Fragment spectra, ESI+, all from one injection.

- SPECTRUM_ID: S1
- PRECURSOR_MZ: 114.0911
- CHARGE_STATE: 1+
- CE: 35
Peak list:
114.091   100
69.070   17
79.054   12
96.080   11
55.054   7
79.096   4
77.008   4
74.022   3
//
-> Ion formula C6H12NO+; adduct and structure open. (p = 1.00). RT 146 s.
Peak assignments: 55.054 C4H7+ loss of C2H5NO; 69.070 C5H9+ loss of CH3NO; 79.054 C6H7+ loss of H2O + NH3; 96.080 C6H10N+ loss of H2O; 114.091 C6H12NO+ precursor

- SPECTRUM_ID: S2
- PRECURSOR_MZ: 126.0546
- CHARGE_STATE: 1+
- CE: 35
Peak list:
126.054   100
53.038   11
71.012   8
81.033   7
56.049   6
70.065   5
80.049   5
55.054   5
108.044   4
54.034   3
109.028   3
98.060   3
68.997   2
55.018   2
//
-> Ion formula C6H8NO2+; adduct and structure open. May be an in-source fragment. (p = 1.00). RT 138 s.
Peak assignments: 53.038 C4H5+ loss of C2H3NO2; 54.034 C3H4N+ loss of C3H4O2; 55.018 C3H3O+ loss of C3H5NO; 55.054 C4H7+ loss of C2HNO2; 56.049 C3H6N+ loss of C3H2O2; 68.997 C3HO2+ loss of C3H7N; 70.065 C4H8N+ loss of C2O2; 71.012 C3H3O2+ loss of C3H5N; 80.049 C5H6N+ loss of CH2O2; 81.033 C5H5O+ loss of CH3NO; 98.060 C5H8NO+ loss of CO; 108.044 C6H6NO+ loss of H2O; 109.028 C6H5O2+ loss of NH3; 126.054 C6H8NO2+ precursor

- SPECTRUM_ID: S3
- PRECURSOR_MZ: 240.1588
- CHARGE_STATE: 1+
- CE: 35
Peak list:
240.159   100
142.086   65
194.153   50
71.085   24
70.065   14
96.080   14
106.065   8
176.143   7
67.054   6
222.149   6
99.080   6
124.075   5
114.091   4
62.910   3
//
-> Likely formula C13H21NO3 ([M+H]+, ion C13H22NO3+). (p = 0.71). RT 140 s.
Peak assignments: 67.054 C5H7+; 70.065 C4H8N+; 71.085 C5H11+; 96.080 C6H10N+; 99.080 C6H11O+; 106.065 C7H8N+; 114.091 C6H12NO+; 124.075 C7H10NO+; 142.086 C7H12NO2+ loss of C6H10O; 176.143 C12H18N+ loss of CH2O2 + H2O; 194.153 C12H20NO+ loss of CH2O2; 240.159 C13H22NO3+ precursor

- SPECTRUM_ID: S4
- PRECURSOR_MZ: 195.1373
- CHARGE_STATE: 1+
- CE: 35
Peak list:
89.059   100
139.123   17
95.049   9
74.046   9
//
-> Ion formula C12H19O2+; adduct and structure open. (p = 0.92). RT 137 s.
Structure candidates for C12H18O2 [M+H]+, most likely first: 5-phenylmethoxypentan-1-ol, OCCCCCOCc1ccccc1: 14%; 2,7-dimethyl-11-oxatricyclo[6.2.1.02,6]undec-9-en-6-ol, CC1C2C=CC(O2)C2(C)CCCC12O: 3%; [(5E)-3,7-dimethylocta-1,5,7-trien-3-yl] acetate, C=CC(C)(CC=CC(=C)C)OC(C)=O: 3%; none of these: 80%
Peak assignments: 95.049 C6H7O+

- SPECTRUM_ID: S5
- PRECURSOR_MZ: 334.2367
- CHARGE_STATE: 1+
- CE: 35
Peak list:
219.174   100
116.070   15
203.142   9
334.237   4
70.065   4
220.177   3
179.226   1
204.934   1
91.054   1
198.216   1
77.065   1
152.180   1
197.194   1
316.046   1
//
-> Likely formula C20H31NO3 ([M+H]+, ion C20H32NO3+). Class: Carboxylic acids and derivatives. (p = 1.00). RT 159 s.
Structure candidates for C20H31NO3 [M+H]+, most likely first: CC(C)(C)c1cc(CN2CCCC2C(=O)O)cc(C(C)(C)C)c1O (in silico): 22%; none of these: 78%
Peak assignments: 116.070 C5H10NO2+; 203.142 C14H19O+; 219.174 C15H23O+; 334.237 C20H32NO3+ precursor

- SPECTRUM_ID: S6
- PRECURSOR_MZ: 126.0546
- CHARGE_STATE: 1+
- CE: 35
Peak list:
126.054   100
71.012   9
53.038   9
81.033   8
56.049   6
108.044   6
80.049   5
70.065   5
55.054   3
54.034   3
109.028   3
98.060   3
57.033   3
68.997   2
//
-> Likely formula C6H7NO2 ([M+H]+, ion C6H8NO2+). (p = 0.99). RT 145 s.
Structure candidates for C6H7NO2 [M+H]+, most likely first: 2-methyl-4H-1,4-oxazepin-5-one, CC1=CNC(=O)C=CO1: 6%; Cc1occc(=O)c1N (in silico): 4%; Cc1c(N)occc1=O (in silico): 3%; none of these: 87%
Peak assignments: 53.038 C4H5+ loss of C2H3NO2; 54.034 C3H4N+ loss of C3H4O2; 55.054 C4H7+ loss of C2HNO2; 56.049 C3H6N+ loss of C3H2O2; 57.033 C3H5O+ loss of C3H3NO; 68.997 C3HO2+ loss of C3H7N; 70.065 C4H8N+ loss of C2O2; 71.012 C3H3O2+ loss of C3H5N; 80.049 C5H6N+ loss of CH2O2; 81.033 C5H5O+ loss of CH3NO; 98.060 C5H8NO+ loss of CO; 108.044 C6H6NO+ loss of H2O; 109.028 C6H5O2+ loss of NH3; 126.054 C6H8NO2+ precursor

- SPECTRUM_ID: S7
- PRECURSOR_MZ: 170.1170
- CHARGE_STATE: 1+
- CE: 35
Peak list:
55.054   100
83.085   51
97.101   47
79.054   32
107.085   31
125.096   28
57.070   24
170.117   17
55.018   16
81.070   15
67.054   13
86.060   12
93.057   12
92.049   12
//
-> Ion formula C9H16NO2+; adduct and structure open. (p = 1.00). RT 150 s.
Peak assignments: 55.018 C3H3O+; 55.054 C4H7+; 57.070 C4H9+; 67.054 C5H7+; 79.054 C6H7+ loss of C3H9NO2; 81.070 C6H9+ loss of C3H7NO2; 83.085 C6H11+ loss of C3H5NO2; 86.060 C4H8NO+ loss of C5H8O; 92.049 C6H6N+ loss of C3H10O2; 93.057 C6H7N+•; 97.101 C7H13+ loss of C2H3NO2; 107.085 C8H11+ loss of CH5NO2; 125.096 C8H13O+ loss of CH3NO; 170.117 C9H16NO2+ precursor

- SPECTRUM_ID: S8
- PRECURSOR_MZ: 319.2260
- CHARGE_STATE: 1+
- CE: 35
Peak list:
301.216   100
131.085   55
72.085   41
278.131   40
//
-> Ion formula C20H31O3+; adduct and structure open. (p = 0.99). RT 154 s.
Peak assignments: 131.085 C10H11+; 301.216 C20H29O2+ loss of H2O

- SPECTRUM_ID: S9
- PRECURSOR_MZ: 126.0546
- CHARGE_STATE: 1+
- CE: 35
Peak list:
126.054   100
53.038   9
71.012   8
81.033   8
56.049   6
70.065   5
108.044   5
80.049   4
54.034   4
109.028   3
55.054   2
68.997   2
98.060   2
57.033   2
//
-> Likely formula C6H7NO2 ([M+H]+, ion C6H8NO2+). (p = 0.99). RT 148 s.
Structure candidates for C6H7NO2 [M+H]+, most likely first: 2-methyl-4H-1,4-oxazepin-5-one, CC1=CNC(=O)C=CO1: 6%; Cc1occc(=O)c1N (in silico): 4%; Cc1c(N)occc1=O (in silico): 3%; none of these: 87%
Peak assignments: 53.038 C4H5+ loss of C2H3NO2; 54.034 C3H4N+ loss of C3H4O2; 55.054 C4H7+ loss of C2HNO2; 56.049 C3H6N+ loss of C3H2O2; 57.033 C3H5O+ loss of C3H3NO; 68.997 C3HO2+ loss of C3H7N; 70.065 C4H8N+ loss of C2O2; 71.012 C3H3O2+ loss of C3H5N; 80.049 C5H6N+ loss of CH2O2; 81.033 C5H5O+ loss of CH3NO; 98.060 C5H8NO+ loss of CO; 108.044 C6H6NO+ loss of H2O; 109.028 C6H5O2+ loss of NH3; 126.054 C6H8NO2+ precursor

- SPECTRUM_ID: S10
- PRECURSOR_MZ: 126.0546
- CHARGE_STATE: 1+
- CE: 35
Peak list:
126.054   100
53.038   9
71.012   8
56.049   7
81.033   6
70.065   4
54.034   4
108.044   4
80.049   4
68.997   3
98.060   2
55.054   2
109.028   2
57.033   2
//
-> Likely formula C6H7NO2 ([M+H]+, ion C6H8NO2+). (p = 0.99). RT 151 s.
Structure candidates for C6H7NO2 [M+H]+, most likely first: 2-methyl-4H-1,4-oxazepin-5-one, CC1=CNC(=O)C=CO1: 6%; Cc1occc(=O)c1N (in silico): 4%; Cc1c(N)occc1=O (in silico): 3%; none of these: 87%
Peak assignments: 53.038 C4H5+ loss of C2H3NO2; 54.034 C3H4N+ loss of C3H4O2; 55.054 C4H7+ loss of C2HNO2; 56.049 C3H6N+ loss of C3H2O2; 57.033 C3H5O+ loss of C3H3NO; 68.997 C3HO2+ loss of C3H7N; 70.065 C4H8N+ loss of C2O2; 71.012 C3H3O2+ loss of C3H5N; 80.049 C5H6N+ loss of CH2O2; 81.033 C5H5O+ loss of CH3NO; 98.060 C5H8NO+ loss of CO; 108.044 C6H6NO+ loss of H2O; 109.028 C6H5O2+ loss of NH3; 126.054 C6H8NO2+ precursor

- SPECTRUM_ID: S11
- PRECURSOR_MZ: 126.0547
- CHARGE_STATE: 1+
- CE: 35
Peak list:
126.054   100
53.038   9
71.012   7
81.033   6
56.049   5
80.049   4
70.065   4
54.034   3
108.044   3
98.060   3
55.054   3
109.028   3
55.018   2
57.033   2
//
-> Ion formula C6H8NO2+; adduct and structure open. (p = 1.00). RT 165 s.
Peak assignments: 53.038 C4H5+ loss of C2H3NO2; 54.034 C3H4N+ loss of C3H4O2; 55.018 C3H3O+ loss of C3H5NO; 55.054 C4H7+ loss of C2HNO2; 56.049 C3H6N+ loss of C3H2O2; 57.033 C3H5O+ loss of C3H3NO; 70.065 C4H8N+ loss of C2O2; 71.012 C3H3O2+ loss of C3H5N; 80.049 C5H6N+ loss of CH2O2; 81.033 C5H5O+ loss of CH3NO; 98.060 C5H8NO+ loss of CO; 108.044 C6H6NO+ loss of H2O; 109.028 C6H5O2+ loss of NH3; 126.054 C6H8NO2+ precursor

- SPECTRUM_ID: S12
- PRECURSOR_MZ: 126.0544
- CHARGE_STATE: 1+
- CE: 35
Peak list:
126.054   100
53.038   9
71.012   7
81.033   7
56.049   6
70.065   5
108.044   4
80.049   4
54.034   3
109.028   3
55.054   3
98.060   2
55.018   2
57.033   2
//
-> Ion formula C6H8NO2+; adduct and structure open. May be an in-source fragment. (p = 1.00). RT 142 s.
Peak assignments: 53.038 C4H5+ loss of C2H3NO2; 54.034 C3H4N+ loss of C3H4O2; 55.018 C3H3O+ loss of C3H5NO; 55.054 C4H7+ loss of C2HNO2; 56.049 C3H6N+ loss of C3H2O2; 57.033 C3H5O+ loss of C3H3NO; 70.065 C4H8N+ loss of C2O2; 71.012 C3H3O2+ loss of C3H5N; 80.049 C5H6N+ loss of CH2O2; 81.033 C5H5O+ loss of CH3NO; 98.060 C5H8NO+ loss of CO; 108.044 C6H6NO+ loss of H2O; 109.028 C6H5O2+ loss of NH3; 126.054 C6H8NO2+ precursor

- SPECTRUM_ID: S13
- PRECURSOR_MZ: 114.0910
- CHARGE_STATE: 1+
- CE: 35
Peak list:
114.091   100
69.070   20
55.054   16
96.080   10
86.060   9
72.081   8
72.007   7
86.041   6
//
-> Ion formula C6H12NO+; adduct and structure open. (p = 1.00). RT 151 s.
Peak assignments: 55.054 C4H7+ loss of C2H5NO; 69.070 C5H9+ loss of CH3NO; 72.081 C4H10N+ loss of C2H2O; 86.060 C4H8NO+ loss of C2H4; 96.080 C6H10N+ loss of H2O; 114.091 C6H12NO+ precursor

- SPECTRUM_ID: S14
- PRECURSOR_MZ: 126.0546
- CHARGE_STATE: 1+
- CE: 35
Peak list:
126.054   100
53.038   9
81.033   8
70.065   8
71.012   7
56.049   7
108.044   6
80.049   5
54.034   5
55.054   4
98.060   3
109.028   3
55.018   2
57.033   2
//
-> Ion formula C6H8NO2+; adduct and structure open. (p = 1.00). RT 157 s.
Peak assignments: 53.038 C4H5+ loss of C2H3NO2; 54.034 C3H4N+ loss of C3H4O2; 55.018 C3H3O+ loss of C3H5NO; 55.054 C4H7+ loss of C2HNO2; 56.049 C3H6N+ loss of C3H2O2; 57.033 C3H5O+ loss of C3H3NO; 70.065 C4H8N+ loss of C2O2; 71.012 C3H3O2+ loss of C3H5N; 80.049 C5H6N+ loss of CH2O2; 81.033 C5H5O+ loss of CH3NO; 98.060 C5H8NO+ loss of CO; 108.044 C6H6NO+ loss of H2O; 109.028 C6H5O2+ loss of NH3; 126.054 C6H8NO2+ precursor

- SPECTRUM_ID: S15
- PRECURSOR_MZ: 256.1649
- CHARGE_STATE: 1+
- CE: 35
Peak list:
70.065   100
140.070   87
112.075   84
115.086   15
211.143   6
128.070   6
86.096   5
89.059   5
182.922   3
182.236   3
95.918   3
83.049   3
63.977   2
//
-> Ion formula C12H22N3O3+; adduct and structure open. Class: Carboxylic acids and derivatives. (p = 0.96). RT 164 s.
Peak assignments: 70.065 C4H8N+; 86.096 C5H12N+; 112.075 C6H10NO+; 115.086 C5H11N2O+; 128.070 C6H10NO2+; 140.070 C7H10NO2+; 211.143 C11H19N2O2+ loss of CH3NO

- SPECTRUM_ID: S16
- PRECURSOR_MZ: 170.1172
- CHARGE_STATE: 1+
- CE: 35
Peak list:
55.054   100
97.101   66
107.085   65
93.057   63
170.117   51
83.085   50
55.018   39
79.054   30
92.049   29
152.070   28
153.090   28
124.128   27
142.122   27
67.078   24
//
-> Ion formula C9H16NO2+; adduct and structure open. (p = 1.00). RT 144 s.
Peak assignments: 55.018 C3H3O+; 55.054 C4H7+; 79.054 C6H7+ loss of C3H9NO2; 83.085 C6H11+ loss of C3H5NO2; 92.049 C6H6N+ loss of C3H10O2; 93.057 C6H7N+•; 97.101 C7H13+ loss of C2H3NO2; 107.085 C8H11+ loss of CH5NO2; 142.122 C8H16NO+ loss of CO; 153.090 C9H13O2+ loss of NH3; 170.117 C9H16NO2+ precursor

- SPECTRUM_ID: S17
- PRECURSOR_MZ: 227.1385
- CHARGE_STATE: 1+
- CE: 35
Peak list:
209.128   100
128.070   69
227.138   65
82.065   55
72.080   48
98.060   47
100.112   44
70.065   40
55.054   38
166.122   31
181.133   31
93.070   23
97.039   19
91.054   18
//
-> Likely formula C11H18N2O3 ([M+H]+, ion C11H19N2O3+). (p = 0.85). RT 145 s.
Peak assignments: 55.054 C4H7+; 70.065 C4H8N+; 72.080 C4H10N+; 82.065 C5H8N+; 91.054 C7H7+; 93.070 C7H9+; 97.039 C4H5N2O+; 98.060 C5H8NO+; 100.112 C6H14N+; 128.070 C6H10NO2+ loss of C5H9NO; 166.122 C10H16NO+ loss of CH3NO2; 181.133 C10H17N2O+ loss of CH2O2; 209.128 C11H17N2O2+ loss of H2O; 227.138 C11H19N2O3+ precursor

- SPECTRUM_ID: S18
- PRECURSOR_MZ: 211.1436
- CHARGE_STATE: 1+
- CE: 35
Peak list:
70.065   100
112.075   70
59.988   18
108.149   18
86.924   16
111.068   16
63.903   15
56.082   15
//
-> Likely formula C11H18N2O2 ([M+H]+, ion C11H19N2O2+). (p = 0.96). RT 164 s.
Structure candidates for C11H18N2O2 [M+H]+, most likely first: Cyclo(proline-leucine), CC(C)CC1NC(=O)C2CCCN2C1=O: 21%; none of these: 79%
Peak assignments: 70.065 C4H8N+; 112.075 C6H10NO+ loss of C5H9NO

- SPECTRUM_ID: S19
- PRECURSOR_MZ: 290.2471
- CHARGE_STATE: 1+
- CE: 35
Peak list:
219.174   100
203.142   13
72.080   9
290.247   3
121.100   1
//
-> Ion formula C19H32NO+; adduct and structure open. Class: Benzene and substituted derivatives. (p = 0.99). RT 140 s.
Peak assignments: 72.080 C4H10N+; 203.142 C14H19O+ loss of C5H13N; 219.174 C15H23O+ loss of C4H9N; 290.247 C19H32NO+ precursor

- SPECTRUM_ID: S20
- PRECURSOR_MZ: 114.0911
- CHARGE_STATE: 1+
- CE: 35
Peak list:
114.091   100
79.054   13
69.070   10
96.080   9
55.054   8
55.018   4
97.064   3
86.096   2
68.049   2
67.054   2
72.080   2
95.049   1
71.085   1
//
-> Ion formula C6H12NO+; adduct and structure open. (p = 1.00). RT 142 s.
Peak assignments: 55.018 C3H3O+ loss of C3H9N; 55.054 C4H7+ loss of C2H5NO; 67.054 C5H7+ loss of CH5NO; 68.049 C4H6N+ loss of C2H6O; 69.070 C5H9+ loss of CH3NO; 71.085 C5H11+ loss of HNCO; 72.080 C4H10N+ loss of C2H2O; 79.054 C6H7+ loss of H2O + NH3; 86.096 C5H12N+ loss of CO; 96.080 C6H10N+ loss of H2O; 97.064 C6H9O+ loss of NH3; 114.091 C6H12NO+ precursor

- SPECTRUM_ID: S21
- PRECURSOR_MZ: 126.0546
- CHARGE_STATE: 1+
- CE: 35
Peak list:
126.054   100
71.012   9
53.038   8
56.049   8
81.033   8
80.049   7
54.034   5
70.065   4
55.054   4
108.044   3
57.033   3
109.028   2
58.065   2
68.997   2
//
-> Ion formula C6H8NO2+; adduct and structure open. (p = 1.00). RT 154 s.
Peak assignments: 53.038 C4H5+ loss of C2H3NO2; 54.034 C3H4N+ loss of C3H4O2; 55.054 C4H7+ loss of C2HNO2; 56.049 C3H6N+ loss of C3H2O2; 57.033 C3H5O+ loss of C3H3NO; 68.997 C3HO2+ loss of C3H7N; 70.065 C4H8N+ loss of C2O2; 71.012 C3H3O2+ loss of C3H5N; 80.049 C5H6N+ loss of CH2O2; 81.033 C5H5O+ loss of CH3NO; 108.044 C6H6NO+ loss of H2O; 109.028 C6H5O2+ loss of NH3; 126.054 C6H8NO2+ precursor

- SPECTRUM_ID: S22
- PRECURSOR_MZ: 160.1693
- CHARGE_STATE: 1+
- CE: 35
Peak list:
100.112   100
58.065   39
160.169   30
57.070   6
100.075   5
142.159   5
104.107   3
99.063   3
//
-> Likely formula C9H21NO ([M+H]+, ion C9H22NO+). (p = 0.98). RT 161 s.
Structure candidates for C9H21NO [M+H]+, most likely first: 4-[butyl(methyl)amino]butan-2-ol, CCCCN(C)CCC(C)O (in silico): 15%; none of these: 85%
Peak assignments: 57.070 C4H9+; 58.065 C3H8N+; 100.112 C6H14N+ loss of C3H8O; 142.159 C9H20N+ loss of H2O; 160.169 C9H22NO+ precursor

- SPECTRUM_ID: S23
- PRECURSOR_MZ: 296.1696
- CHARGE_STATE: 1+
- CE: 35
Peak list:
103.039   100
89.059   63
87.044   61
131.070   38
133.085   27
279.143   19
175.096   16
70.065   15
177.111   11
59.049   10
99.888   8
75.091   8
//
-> Ion formula C12H26NO7+; adduct and structure open. (p = 0.91). RT 151 s.
Peak assignments: 59.049 C3H7O+; 87.044 C4H7O2+; 89.059 C4H9O2+; 103.039 C4H7O3+; 131.070 C6H11O3+; 133.085 C6H13O3+; 175.096 C8H15O4+; 177.111 C8H17O4+; 279.143 C12H23O7+ loss of NH3

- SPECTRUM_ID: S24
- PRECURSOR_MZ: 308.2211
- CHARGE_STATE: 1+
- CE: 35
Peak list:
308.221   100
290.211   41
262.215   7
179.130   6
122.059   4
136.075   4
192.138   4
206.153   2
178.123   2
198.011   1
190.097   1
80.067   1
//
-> Likely formula C18H29NO3 ([M+H]+, ion C18H30NO3+). Class: Pyridines and derivatives. (p = 0.98). RT 150 s.
Peak assignments: 122.059 C7H8NO+; 136.075 C8H10NO+; 179.130 C11H17NO+•; 192.138 C12H18NO+; 262.215 C17H28NO+ loss of CH2O2; 290.211 C18H28NO2+ loss of H2O; 308.221 C18H30NO3+ precursor

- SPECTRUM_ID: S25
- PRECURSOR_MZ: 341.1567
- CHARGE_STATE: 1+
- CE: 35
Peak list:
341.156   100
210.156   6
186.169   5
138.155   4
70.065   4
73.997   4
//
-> Not annotated. RT 141 s.

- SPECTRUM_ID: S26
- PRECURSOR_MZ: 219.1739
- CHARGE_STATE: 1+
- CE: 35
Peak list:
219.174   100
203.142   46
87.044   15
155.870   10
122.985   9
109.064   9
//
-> Ion formula C15H23O+; adduct and structure open. (p = 0.95). RT 163 s.
Peak assignments: 109.064 C7H9O+; 203.142 C14H19O+ loss of CH4; 219.174 C15H23O+ precursor

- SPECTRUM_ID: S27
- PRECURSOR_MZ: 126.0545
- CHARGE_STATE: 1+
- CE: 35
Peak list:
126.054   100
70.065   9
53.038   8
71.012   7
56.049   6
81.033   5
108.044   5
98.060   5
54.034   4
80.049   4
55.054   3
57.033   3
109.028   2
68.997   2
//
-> Ion formula C6H8NO2+; adduct and structure open. (p = 1.00). RT 162 s.
Peak assignments: 53.038 C4H5+ loss of C2H3NO2; 54.034 C3H4N+ loss of C3H4O2; 55.054 C4H7+ loss of C2HNO2; 56.049 C3H6N+ loss of C3H2O2; 57.033 C3H5O+ loss of C3H3NO; 68.997 C3HO2+ loss of C3H7N; 70.065 C4H8N+ loss of C2O2; 71.012 C3H3O2+ loss of C3H5N; 80.049 C5H6N+ loss of CH2O2; 81.033 C5H5O+ loss of CH3NO; 98.060 C5H8NO+ loss of CO; 108.044 C6H6NO+ loss of H2O; 109.028 C6H5O2+ loss of NH3; 126.054 C6H8NO2+ precursor

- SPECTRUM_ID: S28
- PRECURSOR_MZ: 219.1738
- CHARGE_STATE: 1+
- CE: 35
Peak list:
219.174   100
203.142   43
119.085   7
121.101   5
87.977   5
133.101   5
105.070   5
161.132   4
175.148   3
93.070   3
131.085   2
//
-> Ion formula C15H23O+; adduct and structure open. Class: Benzene and substituted derivatives. May be an in-source fragment. (p = 1.00). RT 160 s.
Peak assignments: 93.070 C7H9+; 105.070 C8H9+; 119.085 C9H11+; 121.101 C9H13+ loss of C6H10O; 131.085 C10H11+ loss of C5H12O; 133.101 C10H13+ loss of C5H10O; 161.132 C12H17+ loss of C3H6O; 175.148 C13H19+ loss of C2H4O; 203.142 C14H19O+ loss of CH4; 219.174 C15H23O+ precursor

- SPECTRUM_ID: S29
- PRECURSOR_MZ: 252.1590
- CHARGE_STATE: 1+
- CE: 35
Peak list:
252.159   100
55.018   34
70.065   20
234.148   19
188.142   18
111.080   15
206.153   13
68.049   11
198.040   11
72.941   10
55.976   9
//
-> Ion formula C14H22NO3+; adduct and structure open. (p = 0.99). RT 143 s.
Peak assignments: 55.018 C3H3O+; 68.049 C4H6N+; 70.065 C4H8N+; 111.080 C7H11O+; 188.142 C13H18N+ loss of CH2O2 + H2O; 206.153 C13H20NO+ loss of CH2O2; 234.148 C14H20NO2+ loss of H2O; 252.159 C14H22NO3+ precursor

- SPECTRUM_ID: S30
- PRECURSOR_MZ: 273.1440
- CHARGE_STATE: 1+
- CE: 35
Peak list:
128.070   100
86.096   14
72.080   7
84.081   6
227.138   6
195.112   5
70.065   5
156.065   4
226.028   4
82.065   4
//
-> Likely formula C12H20N2O5 ([M+H]+, ion C12H21N2O5+). Class: Carboxylic acids and derivatives. (p = 0.98). RT 146 s.
Structure candidates for C12H20N2O5 [M+H]+, most likely first: COC(=O)N1CCCC1C(=O)NC(C(=O)O)C(C)C (in silico): 22%; none of these: 78%
Peak assignments: 70.065 C4H8N+; 72.080 C4H10N+; 84.081 C5H10N+; 86.096 C5H12N+; 128.070 C6H10NO2+; 156.065 C7H10NO3+; 195.112 C10H15N2O2+ loss of C2H6O3; 227.138 C11H19N2O3+ loss of CH2O2

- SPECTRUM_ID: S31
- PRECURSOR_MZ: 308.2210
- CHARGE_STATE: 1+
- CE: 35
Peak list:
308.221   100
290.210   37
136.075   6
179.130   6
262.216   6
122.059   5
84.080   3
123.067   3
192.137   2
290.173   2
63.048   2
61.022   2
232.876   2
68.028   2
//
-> Likely formula C18H29NO3 ([M+H]+, ion C18H30NO3+). (p = 0.96). RT 146 s.
Peak assignments: 84.080 C5H10N+; 122.059 C7H8NO+; 136.075 C8H10NO+; 179.130 C11H17NO+•; 192.137 C12H18NO+; 262.216 C17H28NO+ loss of CH2O2; 290.210 C18H28NO2+ loss of H2O; 308.221 C18H30NO3+ precursor

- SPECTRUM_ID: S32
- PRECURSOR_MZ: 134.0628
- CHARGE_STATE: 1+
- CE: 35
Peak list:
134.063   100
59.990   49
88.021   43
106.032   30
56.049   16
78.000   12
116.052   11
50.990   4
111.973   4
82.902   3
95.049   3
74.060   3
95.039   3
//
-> Likely formula C5H11NOS ([M+H]+, ion C5H12NOS+). (p = 0.98). RT 140 s.
Peak assignments: 50.990 H3OS+ loss of C5H9N; 56.049 C3H6N+ loss of C2H6OS; 59.990 CH2NS+ loss of C4H10O; 74.060 C3H8NO+ loss of C2H4S; 78.000 CH4NOS+ loss of C4H8; 88.021 C3H6NS+ loss of C2H6O; 106.032 C3H8NOS+ loss of C2H4; 116.052 C5H10NS+ loss of H2O; 134.063 C5H12NOS+ precursor

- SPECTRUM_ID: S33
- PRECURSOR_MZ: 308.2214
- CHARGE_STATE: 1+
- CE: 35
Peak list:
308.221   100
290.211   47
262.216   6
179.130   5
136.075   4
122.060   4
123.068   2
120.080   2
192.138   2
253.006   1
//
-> Likely formula C18H29NO3 ([M+H]+, ion C18H30NO3+). (p = 0.98). RT 161 s.
Peak assignments: 122.060 C7H8NO+; 136.075 C8H10NO+; 179.130 C11H17NO+•; 262.216 C17H28NO+ loss of CH2O2; 290.211 C18H28NO2+ loss of H2O; 308.221 C18H30NO3+ precursor

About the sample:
Organism or sample type: Homo sapiens
Acquired on: Obitrap ID-X Tribrid
Clinical group: deceased body donor
Time: 2-10 days (fresh, pre-placement)
Decomposition stage: Fresh
Method: HILIC, positive ESI, metabolomics
Material: tibial bone
Project: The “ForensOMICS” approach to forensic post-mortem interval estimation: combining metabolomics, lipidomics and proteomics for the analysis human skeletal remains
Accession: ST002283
